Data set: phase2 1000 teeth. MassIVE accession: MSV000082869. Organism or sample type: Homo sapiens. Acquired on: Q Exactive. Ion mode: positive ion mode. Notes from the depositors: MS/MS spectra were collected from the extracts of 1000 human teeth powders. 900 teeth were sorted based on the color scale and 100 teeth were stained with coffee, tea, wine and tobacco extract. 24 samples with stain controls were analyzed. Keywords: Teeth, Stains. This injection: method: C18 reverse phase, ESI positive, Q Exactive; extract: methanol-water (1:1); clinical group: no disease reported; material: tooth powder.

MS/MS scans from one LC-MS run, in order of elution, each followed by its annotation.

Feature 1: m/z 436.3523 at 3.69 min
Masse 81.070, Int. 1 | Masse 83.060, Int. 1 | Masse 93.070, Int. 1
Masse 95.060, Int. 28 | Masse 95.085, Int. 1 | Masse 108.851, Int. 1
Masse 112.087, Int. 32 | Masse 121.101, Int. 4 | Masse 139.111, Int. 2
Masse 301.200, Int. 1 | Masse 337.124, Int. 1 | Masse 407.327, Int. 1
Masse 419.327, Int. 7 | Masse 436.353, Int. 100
Ion C25H46N3O3+, likely [M+H]+ of C25H45N3O3; structure open. Class: Fatty Acyls.
Peak assignments: 83.060 C4H7N2+; 95.060 C5H7N2+; 112.087 C5H10N3+; 121.101 C9H13+; 139.111 C9H15O+; 407.327 C24H43N2O3+; 419.327 C25H43N2O3+; 436.353 C25H46N3O3+ precursor
Candidates for C25H45N3O3 [M+H]+, with the chance of each: 0.06 His-C19:0, CCCCCCCCCCCCCCCCCCC(=O)NC(Cc1ncc[nH]1)C(=O)O; 0.05 O=C(O)CCCCCCCCCCCCCCCCCCC(=O)NCCc1c[nH]cn1 (in silico); 0.89 something else

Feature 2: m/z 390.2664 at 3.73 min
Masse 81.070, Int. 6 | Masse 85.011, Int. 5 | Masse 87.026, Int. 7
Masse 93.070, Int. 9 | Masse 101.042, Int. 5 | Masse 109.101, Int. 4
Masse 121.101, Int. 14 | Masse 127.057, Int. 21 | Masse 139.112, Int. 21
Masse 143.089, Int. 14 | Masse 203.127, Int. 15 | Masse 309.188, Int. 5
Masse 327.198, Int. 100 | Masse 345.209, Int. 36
Ion formula C20H40NO4S+; adduct and structure open.
Peak assignments: 81.070 C6H9+; 85.011 C4H5S+; 87.026 C4H7S+; 93.070 C7H9+; 101.042 C5H9S+; 121.101 C9H13+; 127.057 C7H11S+; 139.112 C9H15O+; 143.089 C8H15S+; 203.127 C10H19O4+; 309.188 C18H29O2S+; 327.198 C18H31O3S+; 345.209 C18H33O4S+

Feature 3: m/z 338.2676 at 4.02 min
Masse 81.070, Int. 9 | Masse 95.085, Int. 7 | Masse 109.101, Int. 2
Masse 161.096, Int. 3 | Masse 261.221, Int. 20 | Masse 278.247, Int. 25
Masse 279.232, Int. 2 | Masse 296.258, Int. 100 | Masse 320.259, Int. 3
Ion formula C20H36NO3+; adduct and structure open.
Peak assignments: 81.070 C6H9+; 95.085 C7H11+; 261.221 C18H29O+; 278.247 C18H32NO+; 296.258 C18H34NO2+
Candidates for C20H35NO3 [M+H]+, with the chance of each: 0.25 2-acetamidooctadeca-9,12-dienoic acid, CCCCCC=CCC=CCCCCCCC(NC(C)=O)C(=O)O; 0.12 [(2S,3R,11E)-2-acetamidohexadeca-11,15-dien-3-yl] acetate, C=CCCC=CCCCCCCCC(OC(C)=O)C(C)NC(C)=O; 0.03 CC(=O)NCCCCCC=CCC=CCCCCCCCC(=O)O (in silico); 0.60 something else

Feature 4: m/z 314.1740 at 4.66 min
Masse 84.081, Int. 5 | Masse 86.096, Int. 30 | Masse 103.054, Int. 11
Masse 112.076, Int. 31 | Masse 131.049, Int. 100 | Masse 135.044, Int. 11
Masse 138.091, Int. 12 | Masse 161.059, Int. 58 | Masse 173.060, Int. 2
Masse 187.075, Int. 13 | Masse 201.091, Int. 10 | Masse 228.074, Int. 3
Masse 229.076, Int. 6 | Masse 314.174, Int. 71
Ion formula C19H24NO3+; adduct and structure open. Class: Benzodioxoles.
Peak assignments: 84.081 C5H10N+; 86.096 C5H12N+; 103.054 C8H7+; 112.076 C6H10NO+; 131.049 C9H7O+; 135.044 C8H7O2+; 138.091 C8H12NO+; 161.059 C10H9O2+; 187.075 C12H11O2+; 201.091 C13H13O2+; 314.174 C19H24NO3+ precursor

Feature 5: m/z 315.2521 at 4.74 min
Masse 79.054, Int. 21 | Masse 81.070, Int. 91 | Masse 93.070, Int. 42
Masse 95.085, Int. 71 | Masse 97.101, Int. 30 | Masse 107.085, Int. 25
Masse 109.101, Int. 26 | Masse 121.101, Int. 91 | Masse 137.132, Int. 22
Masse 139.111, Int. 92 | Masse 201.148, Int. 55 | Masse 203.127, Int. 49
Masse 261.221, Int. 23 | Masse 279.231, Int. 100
Ion C18H35O4+, likely [M+H]+ of C18H34O4; structure open.
Peak assignments: 79.054 C6H7+; 81.070 C6H9+; 93.070 C7H9+; 95.085 C7H11+; 97.101 C7H13+; 107.085 C8H11+; 109.101 C8H13+; 121.101 C9H13+; 137.132 C10H17+; 139.111 C9H15O+; 201.148 C11H21O3+; 203.127 C10H19O4+; 261.221 C18H29O+; 279.231 C18H31O2+
Candidates for C18H34O4 [M+H]+, with the chance of each: 0.10 CCCCCCC(O)CC(=O)CCCCCCCCC(=O)O (in silico); 0.08 8-hydroxy-8-(3-octyloxiran-2-yl)octanoic acid, CCCCCCCCC1OC1C(O)CCCCCCC(=O)O; 0.82 something else

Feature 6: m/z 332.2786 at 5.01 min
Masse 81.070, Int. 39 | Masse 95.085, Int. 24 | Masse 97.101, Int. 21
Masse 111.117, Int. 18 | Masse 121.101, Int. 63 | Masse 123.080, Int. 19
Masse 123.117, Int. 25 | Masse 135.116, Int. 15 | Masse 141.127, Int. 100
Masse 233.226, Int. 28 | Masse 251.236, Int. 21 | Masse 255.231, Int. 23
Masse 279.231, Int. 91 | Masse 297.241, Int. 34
Ion C18H38NO4+, likely [M+NH4]+ of C18H34O4; structure open.
Peak assignments: 81.070 C6H9+; 95.085 C7H11+; 97.101 C7H13+; 111.117 C8H15+; 121.101 C9H13+; 123.080 C8H11O+; 123.117 C9H15+; 135.116 C10H15+; 141.127 C9H17O+; 233.226 C17H29+; 251.236 C17H31O+; 255.231 C16H31O2+; 279.231 C18H31O2+; 297.241 C18H33O3+

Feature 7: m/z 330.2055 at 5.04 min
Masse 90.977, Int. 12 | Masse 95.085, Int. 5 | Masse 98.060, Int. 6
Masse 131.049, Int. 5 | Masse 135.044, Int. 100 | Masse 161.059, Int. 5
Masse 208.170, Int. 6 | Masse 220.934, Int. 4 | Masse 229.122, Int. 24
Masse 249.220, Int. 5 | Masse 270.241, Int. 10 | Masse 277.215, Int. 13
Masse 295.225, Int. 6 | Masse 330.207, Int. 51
Ion formula C20H28NO3+; adduct and structure open. Class: Benzodioxoles.
Peak assignments: 95.085 C7H11+; 98.060 C5H8NO+; 131.049 C9H7O+; 135.044 C8H7O2+; 161.059 C10H9O2+; 208.170 C13H22NO+; 229.122 C15H17O2+; 330.207 C20H28NO3+ precursor

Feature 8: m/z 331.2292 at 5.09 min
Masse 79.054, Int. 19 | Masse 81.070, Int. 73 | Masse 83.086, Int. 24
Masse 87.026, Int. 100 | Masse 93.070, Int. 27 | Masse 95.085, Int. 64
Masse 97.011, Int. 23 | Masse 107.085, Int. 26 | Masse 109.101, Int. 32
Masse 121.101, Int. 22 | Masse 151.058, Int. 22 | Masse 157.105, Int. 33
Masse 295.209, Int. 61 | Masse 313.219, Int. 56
Ion C18H35O3S+; neutral C18H34O3S, RDBE 2; structure open.
Peak assignments: 79.054 C6H7+; 81.070 C6H9+; 83.086 C6H11+; 87.026 C4H7S+; 93.070 C7H9+; 95.085 C7H11+; 97.011 C5H5S+; 107.085 C8H11+; 109.101 C8H13+; 121.101 C9H13+; 151.058 C9H11S+; 157.105 C9H17S+; 295.209 C18H31OS+; 313.219 C18H33O2S+

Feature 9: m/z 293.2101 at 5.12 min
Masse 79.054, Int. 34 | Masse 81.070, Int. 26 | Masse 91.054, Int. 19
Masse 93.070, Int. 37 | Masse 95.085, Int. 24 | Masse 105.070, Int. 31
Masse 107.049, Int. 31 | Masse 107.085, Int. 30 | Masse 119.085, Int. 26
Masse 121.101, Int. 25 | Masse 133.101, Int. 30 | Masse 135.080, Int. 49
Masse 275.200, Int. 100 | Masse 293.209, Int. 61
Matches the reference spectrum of FA 18:2;O3: C18H32O5, ion [M+H-2H2O]+. Class: fatty acid.
Peak assignments: 79.054 C6H7+; 81.070 C6H9+; 91.054 C7H7+; 93.070 C7H9+; 95.085 C7H11+; 105.070 C8H9+; 107.049 C7H7O+; 107.085 C8H11+; 119.085 C9H11+; 121.101 C9H13+; 133.101 C10H13+; 135.080 C9H11O+; 275.200 C18H27O2+; 293.209 C18H29O3+ precursor

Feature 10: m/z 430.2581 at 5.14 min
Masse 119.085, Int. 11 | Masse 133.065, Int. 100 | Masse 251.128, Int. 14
Tentative composition C25H36NO5+.
Peak assignments: 119.085 C9H11+; 133.065 C9H9O+; 251.128 C14H19O4+

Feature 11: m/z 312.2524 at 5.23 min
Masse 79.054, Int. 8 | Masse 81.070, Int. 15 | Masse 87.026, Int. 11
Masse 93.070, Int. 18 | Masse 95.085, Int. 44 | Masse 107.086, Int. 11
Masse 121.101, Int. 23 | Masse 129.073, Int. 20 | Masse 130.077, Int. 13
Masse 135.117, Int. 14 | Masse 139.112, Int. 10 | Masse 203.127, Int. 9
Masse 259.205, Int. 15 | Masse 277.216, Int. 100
Ion C18H34NO3+, likely [M+NH4]+ of C18H30O3; structure open.
Peak assignments: 79.054 C6H7+; 81.070 C6H9+; 93.070 C7H9+; 95.085 C7H11+; 107.086 C8H11+; 121.101 C9H13+; 130.077 C10H10+•; 135.117 C10H15+; 139.112 C9H15O+; 259.205 C18H27O+; 277.216 C18H29O2+

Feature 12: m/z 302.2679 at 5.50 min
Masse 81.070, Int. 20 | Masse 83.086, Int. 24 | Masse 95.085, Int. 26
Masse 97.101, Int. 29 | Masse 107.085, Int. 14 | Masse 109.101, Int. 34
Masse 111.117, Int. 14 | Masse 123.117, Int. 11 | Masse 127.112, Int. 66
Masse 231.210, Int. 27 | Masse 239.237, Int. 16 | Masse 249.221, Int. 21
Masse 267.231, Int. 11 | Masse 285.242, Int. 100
Ion formula C17H36NO3+; adduct and structure open.
Peak assignments: 81.070 C6H9+; 83.086 C6H11+; 95.085 C7H11+; 97.101 C7H13+; 107.085 C8H11+; 109.101 C8H13+; 111.117 C8H15+; 123.117 C9H15+; 127.112 C8H15O+; 231.210 C17H27+; 239.237 C16H31O+; 249.221 C17H29O+; 267.231 C17H31O2+; 285.242 C17H33O3+
